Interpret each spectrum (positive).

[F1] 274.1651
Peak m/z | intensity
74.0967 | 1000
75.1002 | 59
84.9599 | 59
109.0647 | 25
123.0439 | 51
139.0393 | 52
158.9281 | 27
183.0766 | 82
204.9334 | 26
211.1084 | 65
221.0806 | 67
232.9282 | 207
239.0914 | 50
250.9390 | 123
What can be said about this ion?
Ion formula C13H24NO5+; adduct and structure open. (p = 0.96). Retention 87 s.
Peak formulas, by exact mass: 123.0439: C7H7O2+; 139.0393: C7H7O3+

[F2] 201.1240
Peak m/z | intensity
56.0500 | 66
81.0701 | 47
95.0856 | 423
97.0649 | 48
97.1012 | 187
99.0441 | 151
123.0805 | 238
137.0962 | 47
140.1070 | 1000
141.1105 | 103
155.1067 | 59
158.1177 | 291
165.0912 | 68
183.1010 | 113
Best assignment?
Ion formula C9H17N2O3+; adduct and structure open. (p = 1.00). Retention 96 s.
Peak formulas, by exact mass: 56.0500: C3H6N+; 81.0701: C6H9+; 95.0856: C7H11+; 97.0649: C6H9O+; 97.1012: C7H13+; 99.0441: C5H7O2+; 123.0805: C8H11O+ (loss of CH6N2O2); 140.1070: C8H14NO+ (loss of CH3NO2); 158.1177: C8H16NO2+ (loss of HNCO)

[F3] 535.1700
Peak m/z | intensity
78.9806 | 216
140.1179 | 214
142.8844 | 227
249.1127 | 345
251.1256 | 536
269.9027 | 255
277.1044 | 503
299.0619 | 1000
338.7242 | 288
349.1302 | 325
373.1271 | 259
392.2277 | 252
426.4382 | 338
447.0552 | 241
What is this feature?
No confident match or formula. Retention 106 s.

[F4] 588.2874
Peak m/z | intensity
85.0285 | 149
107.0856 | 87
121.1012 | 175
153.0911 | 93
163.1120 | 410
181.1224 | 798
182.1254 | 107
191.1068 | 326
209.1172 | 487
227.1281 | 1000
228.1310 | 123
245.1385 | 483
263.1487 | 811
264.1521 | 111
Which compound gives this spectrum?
Ion formula C24H46NO15+; adduct and structure open. (p = 0.93). Retention 112 s.
Peak formulas, by exact mass: 85.0285: C4H5O2+; 107.0856: C8H11+; 121.1012: C9H13+; 153.0911: C9H13O2+; 163.1120: C11H15O+; 181.1224: C11H17O2+; 191.1068: C12H15O2+; 209.1172: C12H17O3+; 227.1281: C12H19O4+; 245.1385: C12H21O5+; 263.1487: C12H23O6+

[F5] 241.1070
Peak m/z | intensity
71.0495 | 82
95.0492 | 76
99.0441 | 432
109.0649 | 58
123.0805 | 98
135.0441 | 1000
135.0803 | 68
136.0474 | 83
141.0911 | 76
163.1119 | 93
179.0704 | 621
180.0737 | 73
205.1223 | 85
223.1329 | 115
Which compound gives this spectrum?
C12H17O5+; most likely C12H16O5 as [M+H]+. No structure assigned. Likely class: Benzene and substituted derivatives. (p = 1.00). Retention 117 s.
Peak formulas, by exact mass: 71.0495: C4H7O+; 95.0492: C6H7O+; 99.0441: C5H7O2+; 109.0649: C7H9O+; 123.0805: C8H11O+; 135.0441: C8H7O2+; 135.0803: C9H11O+; 141.0911: C8H13O2+; 163.1119: C11H15O+ (loss of CH2O4); 179.0704: C10H11O3+ (loss of C2H6O2)

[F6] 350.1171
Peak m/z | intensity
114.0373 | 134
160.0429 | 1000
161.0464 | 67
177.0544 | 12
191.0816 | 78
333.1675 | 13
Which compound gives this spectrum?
C16H20N3O4S+; most likely C16H19N3O4S as [M+H]+. No structure assigned. (p = 1.00). Retention 129 s.
Ranked candidates for C16H19N3O4S [M+H]+: Ampicillin, CC1(C)SC2C(NC(=O)C(N)c3ccccc3)C(=O)N2C1C(=O)O: 0.30; CC1(C)SC(C2NC(=O)C(c3ccccc3)NC2=O)NC1C(=O)O: 0.13; other: 0.57
Peak formulas, by exact mass: 114.0373: C5H8NS+; 160.0429: C6H10NO2S+; 191.0816: C10H11N2O2+

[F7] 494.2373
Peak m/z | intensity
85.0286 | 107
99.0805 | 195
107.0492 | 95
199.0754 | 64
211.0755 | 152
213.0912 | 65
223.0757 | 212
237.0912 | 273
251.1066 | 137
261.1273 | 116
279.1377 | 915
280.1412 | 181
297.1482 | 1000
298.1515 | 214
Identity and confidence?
C25H36NO9+; most likely C25H32O9 as [M+NH4]+. No structure assigned. (p = 1.00). Retention 143 s.
Peak formulas, by exact mass: 85.0286: C4H5O2+; 99.0805: C6H11O+; 107.0492: C7H7O+; 199.0754: C13H11O2+; 211.0755: C14H11O2+; 213.0912: C14H13O2+; 223.0757: C15H11O2+; 237.0912: C16H13O2+; 251.1066: C17H15O2+; 261.1273: C19H17O+; 297.1482: C19H21O3+

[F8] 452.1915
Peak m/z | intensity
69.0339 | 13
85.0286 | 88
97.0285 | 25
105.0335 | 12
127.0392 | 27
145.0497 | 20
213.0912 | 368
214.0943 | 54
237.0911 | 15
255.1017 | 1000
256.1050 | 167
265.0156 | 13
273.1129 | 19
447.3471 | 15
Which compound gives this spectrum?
Best ion formula, uncertain: C22H30NO9+. Another ion of the same compound would help confirm this. (p = 0.67). Retention 145 s.
Peak formulas, by exact mass: 85.0286: C4H5O2+; 213.0912: C14H13O2+; 255.1017: C16H15O3+

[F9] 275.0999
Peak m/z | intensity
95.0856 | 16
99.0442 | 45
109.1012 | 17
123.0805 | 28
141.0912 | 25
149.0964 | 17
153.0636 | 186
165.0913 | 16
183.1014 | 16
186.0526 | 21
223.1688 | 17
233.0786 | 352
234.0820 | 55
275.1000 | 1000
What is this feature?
Not annotated. Retention 149 s.

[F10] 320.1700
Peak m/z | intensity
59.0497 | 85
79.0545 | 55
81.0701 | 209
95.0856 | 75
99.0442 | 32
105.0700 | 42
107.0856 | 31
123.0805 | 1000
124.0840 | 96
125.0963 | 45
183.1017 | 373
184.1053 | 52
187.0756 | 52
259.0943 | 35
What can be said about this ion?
C14H26NO7+; most likely C14H22O7 as [M+NH4]+. No structure assigned. (p = 0.99). Retention 155 s.
Ranked candidates for C14H22O7 [M+NH4]+: (3,4-diacetyloxy-5,6-dimethyloxan-2-yl)methyl acetate, CC(=O)OCC1OC(C)C(C)C(OC(C)=O)C1OC(C)=O: 0.10; CC(=O)OCC1OC(C)C(OC(C)=O)C(OC(C)=O)C1C: 0.03; other: 0.87
Peak formulas, by exact mass: 59.0497: C3H7O+; 79.0545: C6H7+; 81.0701: C6H9+; 95.0856: C7H11+; 105.0700: C8H9+; 123.0805: C8H11O+; 125.0963: C8H13O+; 183.1017: C10H15O3+; 187.0756: C12H11O2+

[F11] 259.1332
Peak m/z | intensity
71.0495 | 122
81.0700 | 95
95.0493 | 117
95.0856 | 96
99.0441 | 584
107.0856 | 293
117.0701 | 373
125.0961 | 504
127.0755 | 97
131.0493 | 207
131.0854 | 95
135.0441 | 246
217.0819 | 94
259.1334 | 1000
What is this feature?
Ion formula C16H19O3+; adduct and structure open. (p = 0.98). Retention 168 s.
Peak formulas, by exact mass: 71.0495: C4H7O+; 81.0700: C6H9+; 95.0493: C6H7O+; 95.0856: C7H11+; 99.0441: C5H7O2+; 107.0856: C8H11+; 117.0701: C9H9+; 125.0961: C8H13O+; 127.0755: C7H11O2+; 131.0493: C9H7O+; 131.0854: C10H11+; 135.0441: C8H7O2+; 259.1334: C16H19O3+ precursor

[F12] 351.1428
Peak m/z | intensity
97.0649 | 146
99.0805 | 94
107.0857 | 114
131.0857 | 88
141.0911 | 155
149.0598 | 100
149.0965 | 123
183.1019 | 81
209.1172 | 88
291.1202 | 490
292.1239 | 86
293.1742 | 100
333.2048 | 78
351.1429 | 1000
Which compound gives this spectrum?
C16H24NaO7+; most likely C16H24O7 as [M+Na]+. No structure assigned. (p = 0.94). Retention 169 s.
Peak formulas, by exact mass: 97.0649: C6H9O+; 99.0805: C6H11O+; 107.0857: C8H11+; 131.0857: C10H11+; 141.0911: C8H13O2+; 149.0598: C9H9O2+; 149.0965: C10H13O+; 183.1019: C10H15O3+; 209.1172: C12H17O3+; 291.1202: C14H20NaO5+ (loss of C2H4O2); 351.1429: C16H24NaO7+ precursor

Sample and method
Organism: Homo sapiens
Acquired on: Q Exactive
Material: oral cavity swab
Extract: ethanol-water (9:1)
Method: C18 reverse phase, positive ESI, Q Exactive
Time: day 3
Tags: SEED, untargeted metabolomics, fecal
